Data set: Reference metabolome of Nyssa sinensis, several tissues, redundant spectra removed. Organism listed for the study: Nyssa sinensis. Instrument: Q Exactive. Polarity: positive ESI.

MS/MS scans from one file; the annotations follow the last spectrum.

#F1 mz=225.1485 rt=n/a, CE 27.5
(55.055 173) C4H7+|(81.071 209) C6H9+|(95.086 228) C7H11+|(99.045 182) C5H7O2+|(107.086 233) C8H11+|(109.065 198) C7H9O+|(119.086 244) C9H11+|(123.081 201) C8H11O+|(135.081 314) C9H11O+ (C4H10O2 lost)|(147.080 153) C10H11O+ (C3H10O2 lost)|(177.127 285) C12H17O+ (CH4O2 lost)|(189.127 286) C13H17O+ (2 H2O lost)|(207.138 999) C13H19O2+ (H2O lost)|(225.150 190) C13H21O3+ precursor
#F2 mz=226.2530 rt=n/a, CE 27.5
(55.055 157) C4H7+|(57.071 35) C4H9+|(67.055 13) C5H7+|(69.071 242) C5H9+|(71.050 11)|(71.086 18) C5H11+|(81.070 11) C6H9+|(83.086 136) C6H11+|(86.097 94) C5H12N+|(97.102 67) C7H13+|(100.113 19) C6H14N+|(111.117 18) C8H15+|(128.144 60) C8H18N+ (C7H14 lost)|(226.253 999) C15H32N+ precursor
#F3 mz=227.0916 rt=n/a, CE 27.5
(91.055 74) C7H7+|(93.070 43) C7H9+|(103.055 80) C8H7+|(121.065 160) C8H9O+|(123.044 87) C7H7O2+|(131.049 68) C9H7O+ (C2H8O4 lost)|(137.060 105) C8H9O2+ (C3H6O3 lost)|(140.047 62)|(149.060 153) C9H9O2+ (C2H6O3 lost)|(155.070 72) C8H11O3+ (C3H4O2 lost)|(167.070 999) C9H11O3+ (C2H4O2 lost)|(177.055 267) C10H9O3+ (CH6O2 lost)|(181.050 79) C9H9O4+ (C2H6O lost)|(209.081 87) C11H13O4+ (H2O lost)

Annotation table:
F1 (225.1485): Likely formula C13H20O3 ([M+H]+, ion C13H21O3+). (p = 0.88)
F2 (226.2530): Likely formula C15H31N ([M+H]+, ion C15H32N+).
Chance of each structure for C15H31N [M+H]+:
2-methyl-6-nonylpiperidine, CCCCCCCCCC1CCCC(C)N1 0.28
Pyrrolidine, 2-butyl-5-heptyl-, (2R,5R)-rel-, CCCCCCCC1CCC(CCCC)N1 0.09
2,6-dipentylpiperidine, CCCCCC1CCCC(CCCCC)N1 0.04
2-hexyl-5-pentylpyrrolidine, CCCCCCC1CCC(CCCCC)N1 0.04
other 0.55
F3 (227.0916): Likely formula C11H14O5 ([M+H]+, ion C11H15O5+). (p = 0.96)
